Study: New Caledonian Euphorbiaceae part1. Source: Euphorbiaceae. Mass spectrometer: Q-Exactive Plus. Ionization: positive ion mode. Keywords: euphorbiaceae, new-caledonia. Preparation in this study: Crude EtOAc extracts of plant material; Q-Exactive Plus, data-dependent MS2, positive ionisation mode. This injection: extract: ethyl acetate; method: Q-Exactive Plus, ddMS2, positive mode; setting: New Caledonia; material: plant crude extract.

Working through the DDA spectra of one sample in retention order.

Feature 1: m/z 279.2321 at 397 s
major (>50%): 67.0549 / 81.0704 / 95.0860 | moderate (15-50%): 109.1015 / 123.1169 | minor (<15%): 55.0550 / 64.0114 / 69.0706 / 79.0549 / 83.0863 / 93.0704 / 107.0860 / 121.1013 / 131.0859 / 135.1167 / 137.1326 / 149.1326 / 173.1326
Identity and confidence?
Lipid FA 18:3 (C18H30O2, [M+H]+), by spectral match. Double-bond position and branching are not determined. Belongs to fatty acid.
Peaks:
- 55.0550 = C4H7+
- 67.0549 = C5H7+
- 69.0706 = C5H9+
- 79.0549 = C6H7+
- 81.0704 = C6H9+
- 83.0863 = C6H11+
- 93.0704 = C7H9+
- 95.0860 = C7H11+
- 107.0860 = C8H11+
- 109.1015 = C8H13+
- 123.1169 = C9H15+
- 131.0859 = C10H11+
- 137.1326 = C10H17+
- 149.1326 = C11H17+

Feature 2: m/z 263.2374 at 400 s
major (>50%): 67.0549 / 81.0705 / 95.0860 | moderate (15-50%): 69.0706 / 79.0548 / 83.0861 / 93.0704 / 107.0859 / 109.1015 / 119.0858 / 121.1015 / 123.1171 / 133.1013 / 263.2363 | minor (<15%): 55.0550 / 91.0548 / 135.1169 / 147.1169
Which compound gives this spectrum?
[M+H-H2O]+ of FA 18:2, C18H32O2; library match, given at the level the spectrum supports. The chain is known only by its carbons and double bonds. Class: fatty acid.
Peaks:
- 55.0550 = C4H7+
- 67.0549 = C5H7+
- 69.0706 = C5H9+
- 79.0548 = C6H7+
- 81.0705 = C6H9+
- 83.0861 = C6H11+
- 91.0548 = C7H7+
- 93.0704 = C7H9+
- 95.0860 = C7H11+
- 107.0859 = C8H11+
- 109.1015 = C8H13+
- 119.0858 = C9H11+
- 123.1171 = C9H15+
- 263.2363 = C18H31O+ precursor

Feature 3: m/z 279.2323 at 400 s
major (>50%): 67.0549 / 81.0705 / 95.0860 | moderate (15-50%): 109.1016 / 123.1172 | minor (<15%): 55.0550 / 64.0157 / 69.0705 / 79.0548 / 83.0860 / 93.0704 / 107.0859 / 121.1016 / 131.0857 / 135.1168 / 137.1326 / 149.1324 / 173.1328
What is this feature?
C18H30O2, seen as [M+H]+: FA 18:3. (fatty acid).
Peaks:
- 55.0550 = C4H7+
- 67.0549 = C5H7+
- 69.0705 = C5H9+
- 79.0548 = C6H7+
- 81.0705 = C6H9+
- 83.0860 = C6H11+
- 93.0704 = C7H9+
- 95.0860 = C7H11+
- 107.0859 = C8H11+
- 109.1016 = C8H13+
- 123.1172 = C9H15+
- 131.0857 = C10H11+
- 137.1326 = C10H17+
- 149.1324 = C11H17+

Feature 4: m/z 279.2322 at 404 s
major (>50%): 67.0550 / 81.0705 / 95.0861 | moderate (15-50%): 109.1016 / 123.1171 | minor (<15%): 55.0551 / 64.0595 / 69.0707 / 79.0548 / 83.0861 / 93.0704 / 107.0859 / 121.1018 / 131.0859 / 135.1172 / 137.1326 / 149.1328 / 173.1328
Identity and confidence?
FA 18:3, C18H30O2, [M+H]+ (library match). (fatty acid).
Peaks:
- 55.0551 = C4H7+
- 67.0550 = C5H7+
- 69.0707 = C5H9+
- 79.0548 = C6H7+
- 81.0705 = C6H9+
- 83.0861 = C6H11+
- 93.0704 = C7H9+
- 95.0861 = C7H11+
- 107.0859 = C8H11+
- 109.1016 = C8H13+
- 123.1171 = C9H15+
- 131.0859 = C10H11+
- 137.1326 = C10H17+
- 149.1328 = C11H17+

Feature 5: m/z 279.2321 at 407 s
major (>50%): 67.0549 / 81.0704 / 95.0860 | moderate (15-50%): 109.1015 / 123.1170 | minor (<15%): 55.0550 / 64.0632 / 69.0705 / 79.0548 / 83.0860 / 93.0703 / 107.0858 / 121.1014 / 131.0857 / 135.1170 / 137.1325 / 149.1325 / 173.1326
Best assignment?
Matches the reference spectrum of FA 18:2;O: C18H32O3, ion [M+H-H2O]+. Belongs to fatty acid.
Peaks:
- 55.0550 = C4H7+
- 67.0549 = C5H7+
- 69.0705 = C5H9+
- 79.0548 = C6H7+
- 81.0704 = C6H9+
- 83.0860 = C6H11+
- 93.0703 = C7H9+
- 95.0860 = C7H11+
- 107.0858 = C8H11+
- 109.1015 = C8H13+
- 123.1170 = C9H15+
- 131.0857 = C10H11+
- 137.1325 = C10H17+
- 149.1325 = C11H17+

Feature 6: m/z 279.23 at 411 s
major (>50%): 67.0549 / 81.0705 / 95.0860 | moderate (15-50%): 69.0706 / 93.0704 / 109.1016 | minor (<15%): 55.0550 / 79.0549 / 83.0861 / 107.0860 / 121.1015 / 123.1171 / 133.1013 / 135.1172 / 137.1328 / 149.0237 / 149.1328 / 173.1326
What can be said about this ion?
FA 18:2;O, C18H32O3, [M+H-H2O]+ (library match). Belongs to fatty acid.
Peaks:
- 55.0550 = C4H7+
- 67.0549 = C5H7+
- 69.0706 = C5H9+
- 79.0549 = C6H7+
- 81.0705 = C6H9+
- 83.0861 = C6H11+
- 93.0704 = C7H9+
- 95.0860 = C7H11+
- 107.0860 = C8H11+
- 109.1016 = C8H13+
- 123.1171 = C9H15+
- 137.1328 = C10H17+
- 149.1328 = C11H17+

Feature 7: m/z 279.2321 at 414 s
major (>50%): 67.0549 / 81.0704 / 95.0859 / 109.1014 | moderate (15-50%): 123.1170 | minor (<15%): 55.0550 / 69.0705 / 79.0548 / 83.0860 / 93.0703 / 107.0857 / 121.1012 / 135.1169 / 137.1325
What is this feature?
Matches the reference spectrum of FA 18:3: C18H30O2, ion [M+H]+. Class: fatty acid.
Peaks:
- 55.0550 = C4H7+
- 67.0549 = C5H7+
- 69.0705 = C5H9+
- 79.0548 = C6H7+
- 81.0704 = C6H9+
- 83.0860 = C6H11+
- 93.0703 = C7H9+
- 95.0859 = C7H11+
- 107.0857 = C8H11+
- 109.1014 = C8H13+
- 123.1170 = C9H15+
- 137.1325 = C10H17+

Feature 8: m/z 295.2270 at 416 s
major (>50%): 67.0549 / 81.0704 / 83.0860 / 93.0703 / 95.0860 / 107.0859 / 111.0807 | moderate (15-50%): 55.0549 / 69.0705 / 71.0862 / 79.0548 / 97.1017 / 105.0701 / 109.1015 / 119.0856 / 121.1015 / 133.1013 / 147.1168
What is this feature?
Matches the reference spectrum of FA 18:3;O: C18H30O3, ion [M+H]+. (fatty acid).
Peaks:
- 55.0549 = C4H7+
- 67.0549 = C5H7+
- 69.0705 = C5H9+
- 71.0862 = C5H11+
- 79.0548 = C6H7+
- 81.0704 = C6H9+
- 83.0860 = C6H11+
- 93.0703 = C7H9+
- 95.0860 = C7H11+
- 97.1017 = C7H13+
- 105.0701 = C8H9+
- 107.0859 = C8H11+
- 109.1015 = C8H13+
- 119.0856 = C9H11+

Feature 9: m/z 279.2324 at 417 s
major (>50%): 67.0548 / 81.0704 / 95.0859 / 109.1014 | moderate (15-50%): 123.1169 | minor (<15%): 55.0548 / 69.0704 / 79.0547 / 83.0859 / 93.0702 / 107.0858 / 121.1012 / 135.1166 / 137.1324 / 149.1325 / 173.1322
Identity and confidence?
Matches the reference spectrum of FA 18:3: C18H30O2, ion [M+H]+. Class: fatty acid.
Peaks:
- 55.0548 = C4H7+
- 67.0548 = C5H7+
- 69.0704 = C5H9+
- 79.0547 = C6H7+
- 81.0704 = C6H9+
- 83.0859 = C6H11+
- 93.0702 = C7H9+
- 95.0859 = C7H11+
- 107.0858 = C8H11+
- 109.1014 = C8H13+
- 123.1169 = C9H15+
- 137.1324 = C10H17+
- 149.1325 = C11H17+

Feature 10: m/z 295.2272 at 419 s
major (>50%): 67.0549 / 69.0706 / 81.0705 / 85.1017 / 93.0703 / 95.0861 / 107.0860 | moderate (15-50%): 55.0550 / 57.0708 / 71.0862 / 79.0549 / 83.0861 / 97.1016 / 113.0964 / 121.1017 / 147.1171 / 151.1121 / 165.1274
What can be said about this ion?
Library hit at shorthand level: FA 18:3;O | C18H30O3 | [M+H]+. The places of the oxygens and of any double bond are not determined. Class: fatty acid.
Peaks:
- 55.0550 = C4H7+
- 57.0708 = C4H9+
- 67.0549 = C5H7+
- 69.0706 = C5H9+
- 71.0862 = C5H11+
- 79.0549 = C6H7+
- 81.0705 = C6H9+
- 83.0861 = C6H11+
- 85.1017 = C6H13+
- 93.0703 = C7H9+
- 95.0861 = C7H11+
- 97.1016 = C7H13+
- 107.0860 = C8H11+
- 113.0964 = C7H13O+
- 151.1121 = C10H15O+
- 165.1274 = C11H17O+

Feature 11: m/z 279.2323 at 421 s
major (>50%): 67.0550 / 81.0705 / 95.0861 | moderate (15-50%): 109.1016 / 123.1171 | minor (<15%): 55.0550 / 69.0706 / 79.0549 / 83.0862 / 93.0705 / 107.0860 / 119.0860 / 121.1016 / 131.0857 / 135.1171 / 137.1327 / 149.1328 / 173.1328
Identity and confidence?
FA 18:3, C18H30O2, [M+H]+ (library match). The chain is known only by its carbons and double bonds. Compound class: fatty acid.
Peaks:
- 55.0550 = C4H7+
- 67.0550 = C5H7+
- 69.0706 = C5H9+
- 79.0549 = C6H7+
- 81.0705 = C6H9+
- 83.0862 = C6H11+
- 93.0705 = C7H9+
- 95.0861 = C7H11+
- 107.0860 = C8H11+
- 109.1016 = C8H13+
- 119.0860 = C9H11+
- 123.1171 = C9H15+
- 131.0857 = C10H11+
- 137.1327 = C10H17+
- 149.1328 = C11H17+

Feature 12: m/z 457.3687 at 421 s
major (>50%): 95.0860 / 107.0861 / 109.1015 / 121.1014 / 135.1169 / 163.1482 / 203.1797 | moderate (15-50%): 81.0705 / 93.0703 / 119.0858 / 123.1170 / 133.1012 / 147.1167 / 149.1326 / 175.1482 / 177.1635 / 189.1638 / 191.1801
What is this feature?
[M+H]+, C30H48O3, CC1CCC2(C(=O)O)CCC3(C)C(=CCC4C5(C)CCC(O)C(C)(C)C5CCC43C)C2C1C, Ursolic acid [level 2]. (Lipids and lipid-like molecules > Prenol lipids).
Peaks:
- 81.0705 = C6H9+
- 93.0703 = C7H9+
- 95.0860 = C7H11+
- 107.0861 = C8H11+
- 109.1015 = C8H13+
- 119.0858 = C9H11+
- 123.1170 = C9H15+
- 149.1326 = C11H17+
- 163.1482 = C12H19+
- 175.1482 = C13H19+
- 177.1635 = C13H21+
- 189.1638 = C14H21+
- 191.1801 = C14H23+
- 203.1797 = C15H23+

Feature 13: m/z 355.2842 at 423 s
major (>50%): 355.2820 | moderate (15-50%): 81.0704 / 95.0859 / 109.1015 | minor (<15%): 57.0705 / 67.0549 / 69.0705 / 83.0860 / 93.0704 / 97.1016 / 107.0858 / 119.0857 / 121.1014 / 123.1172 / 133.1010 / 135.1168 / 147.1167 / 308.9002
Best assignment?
C21H38O4, [M+H]+: MG 18:2 or an isomer (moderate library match). (monoacylglycerol).
Peaks:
- 81.0704 = C6H9+
- 83.0860 = C6H11+
- 93.0704 = C7H9+
- 95.0859 = C7H11+
- 97.1016 = C7H13+
- 107.0858 = C8H11+
- 109.1015 = C8H13+
- 119.0857 = C9H11+
- 123.1172 = C9H15+
- 355.2820 = C21H39O4+ precursor

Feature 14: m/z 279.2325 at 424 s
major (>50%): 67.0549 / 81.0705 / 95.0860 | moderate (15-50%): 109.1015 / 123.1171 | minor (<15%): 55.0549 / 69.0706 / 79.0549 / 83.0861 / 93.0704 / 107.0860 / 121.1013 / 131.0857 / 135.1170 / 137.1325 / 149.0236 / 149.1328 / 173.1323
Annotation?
FA 18:3, C18H30O2, [M+H]+ (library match). (fatty acid).
Peaks:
- 55.0549 = C4H7+
- 67.0549 = C5H7+
- 69.0706 = C5H9+
- 79.0549 = C6H7+
- 81.0705 = C6H9+
- 83.0861 = C6H11+
- 93.0704 = C7H9+
- 95.0860 = C7H11+
- 107.0860 = C8H11+
- 109.1015 = C8H13+
- 123.1171 = C9H15+
- 131.0857 = C10H11+
- 137.1325 = C10H17+
- 149.1328 = C11H17+

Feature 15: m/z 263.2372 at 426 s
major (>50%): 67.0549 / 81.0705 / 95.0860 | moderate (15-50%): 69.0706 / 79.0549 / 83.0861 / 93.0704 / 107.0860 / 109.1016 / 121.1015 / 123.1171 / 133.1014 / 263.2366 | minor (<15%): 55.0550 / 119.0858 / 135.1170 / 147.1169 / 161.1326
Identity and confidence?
FA 18:2, C18H32O2, [M+H-H2O]+ (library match). Class: fatty acid.
Peaks:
- 55.0550 = C4H7+
- 67.0549 = C5H7+
- 69.0706 = C5H9+
- 79.0549 = C6H7+
- 81.0705 = C6H9+
- 83.0861 = C6H11+
- 93.0704 = C7H9+
- 95.0860 = C7H11+
- 107.0860 = C8H11+
- 109.1016 = C8H13+
- 119.0858 = C9H11+
- 123.1171 = C9H15+
- 161.1326 = C12H17+
- 263.2366 = C18H31O+ precursor

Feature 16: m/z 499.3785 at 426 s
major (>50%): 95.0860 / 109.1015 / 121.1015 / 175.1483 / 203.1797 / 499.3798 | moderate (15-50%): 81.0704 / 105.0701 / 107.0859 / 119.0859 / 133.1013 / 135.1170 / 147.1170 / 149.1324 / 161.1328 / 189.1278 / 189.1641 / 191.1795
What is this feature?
Level 3: C32H50O4 | [M+H]+ | 2a-Acetoxy-3,22-stictandione or isomer | CC(=O)OC1CC2(C)C(CCC3(C)C2CCC2C4(C)CCC(C)(C)C(=O)C4CCC23C)C(C)(C)C1=O Could also be Ursolic acid 3-acetate (CC(=O)OC1CCC2(C)C(CCC3(C)C2CC=C2C4C(C)C(C)CCC4(C(=O)O)CCC23C)C1(C)C).
Peaks:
- 81.0704 = C6H9+
- 95.0860 = C7H11+
- 105.0701 = C8H9+
- 107.0859 = C8H11+
- 109.1015 = C8H13+
- 119.0859 = C9H11+
- 149.1324 = C11H17+
- 161.1328 = C12H17+
- 175.1483 = C13H19+
- 189.1641 = C14H21+
- 191.1795 = C14H23+
- 203.1797 = C15H23+
- 499.3798 = C32H51O4+ precursor

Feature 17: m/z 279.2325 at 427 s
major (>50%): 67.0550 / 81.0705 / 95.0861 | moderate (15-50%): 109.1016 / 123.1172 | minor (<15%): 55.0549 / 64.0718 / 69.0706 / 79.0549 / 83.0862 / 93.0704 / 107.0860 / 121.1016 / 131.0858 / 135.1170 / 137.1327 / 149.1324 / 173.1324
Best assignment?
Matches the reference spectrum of FA 18:3: C18H30O2, ion [M+H]+. Belongs to fatty acid.
Peaks:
- 55.0549 = C4H7+
- 67.0550 = C5H7+
- 69.0706 = C5H9+
- 79.0549 = C6H7+
- 81.0705 = C6H9+
- 83.0862 = C6H11+
- 93.0704 = C7H9+
- 95.0861 = C7H11+
- 107.0860 = C8H11+
- 109.1016 = C8H13+
- 123.1172 = C9H15+
- 131.0858 = C10H11+
- 137.1327 = C10H17+
- 149.1324 = C11H17+

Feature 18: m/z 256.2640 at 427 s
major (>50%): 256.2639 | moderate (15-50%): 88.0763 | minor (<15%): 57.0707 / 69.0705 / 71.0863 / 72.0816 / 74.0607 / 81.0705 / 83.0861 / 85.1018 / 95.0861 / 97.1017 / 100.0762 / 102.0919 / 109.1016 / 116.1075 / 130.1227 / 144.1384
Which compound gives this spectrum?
Level 2: Palmitamide | C16H33NO | [M+H]+ | CCCCCCCCCCCCCCCC(N)=O Shorthand FA 16:0 amide. The spectrum does not place double bonds or branches. Belongs to Lipids and lipid-like molecules / Fatty Acyls.
Peaks:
- 57.0707 = C4H9+
- 69.0705 = C5H9+
- 71.0863 = C5H11+
- 74.0607 = C3H8NO+
- 81.0705 = C6H9+
- 83.0861 = C6H11+
- 85.1018 = C6H13+
- 88.0763 = C4H10NO+
- 95.0861 = C7H11+
- 97.1017 = C7H13+
- 100.0762 = C5H10NO+
- 102.0919 = C5H12NO+
- 109.1016 = C8H13+
- 116.1075 = C6H14NO+
- 130.1227 = C7H16NO+
- 144.1384 = C8H18NO+
- 256.2639 = C16H34NO+ precursor

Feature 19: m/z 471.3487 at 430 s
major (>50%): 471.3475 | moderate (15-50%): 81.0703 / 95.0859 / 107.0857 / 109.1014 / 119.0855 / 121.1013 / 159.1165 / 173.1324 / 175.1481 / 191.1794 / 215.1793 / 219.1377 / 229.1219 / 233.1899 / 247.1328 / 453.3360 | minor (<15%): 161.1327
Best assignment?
Formula C30H46O4, ion [M+H]+. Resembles 11-Keto-beta-boswellic acid (CC1CCC2(C)CCC3(C)C(=CC(=O)C4C5(C)CCC(O)C(C)(C(=O)O)C5CCC43C)C2C1C) but not peak for peak; possibly an isomer. The isomer CC1CCC2(C)CCC3(C)C(=C2C1C)CC(=O)C1C2(C)CCC(O)C(C)(C(=O)O)C2CCC13C fits about as well. Compound class: Lipids and lipid-like molecules / Prenol lipids.
Peaks:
- 81.0703 = C6H9+
- 95.0859 = C7H11+
- 107.0857 = C8H11+
- 109.1014 = C8H13+
- 119.0855 = C9H11+
- 159.1165 = C12H15+
- 161.1327 = C12H17+
- 173.1324 = C13H17+
- 175.1481 = C13H19+
- 191.1794 = C14H23+
- 215.1793 = C16H23+
- 219.1377 = C14H19O2+
- 229.1219 = C15H17O2+
- 233.1899 = C16H25O+
- 247.1328 = C15H19O3+
- 471.3475 = C30H47O4+ precursor

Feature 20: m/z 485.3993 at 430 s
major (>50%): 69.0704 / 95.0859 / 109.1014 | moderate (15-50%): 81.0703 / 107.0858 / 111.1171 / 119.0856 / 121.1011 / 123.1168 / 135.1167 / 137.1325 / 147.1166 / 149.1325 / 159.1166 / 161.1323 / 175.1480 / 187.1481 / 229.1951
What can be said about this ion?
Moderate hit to 4,5,9,9,13,20,20-heptamethyl-24-oxahexacyclo[17.3.2.0<1,18>.0<4,17>.0<5,14>.0< 8,13>]tetracos-10-yl acetate, CC(=O)OC1CCC2(C)C(CCC3(C)C2CCC2C4C5OCC4(CCC5(C)C)CCC23C)C1(C)C; C32H52O3 as [M+H]+. The formula is firmer than the structure. Belongs to Lipids and lipid-like molecules / Prenol lipids.
Peaks:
- 69.0704 = C5H9+
- 81.0703 = C6H9+
- 95.0859 = C7H11+
- 107.0858 = C8H11+
- 109.1014 = C8H13+
- 119.0856 = C9H11+
- 123.1168 = C9H15+
- 137.1325 = C10H17+
- 149.1325 = C11H17+
- 159.1166 = C12H15+
- 161.1323 = C12H17+
- 175.1480 = C13H19+
- 187.1481 = C14H19+
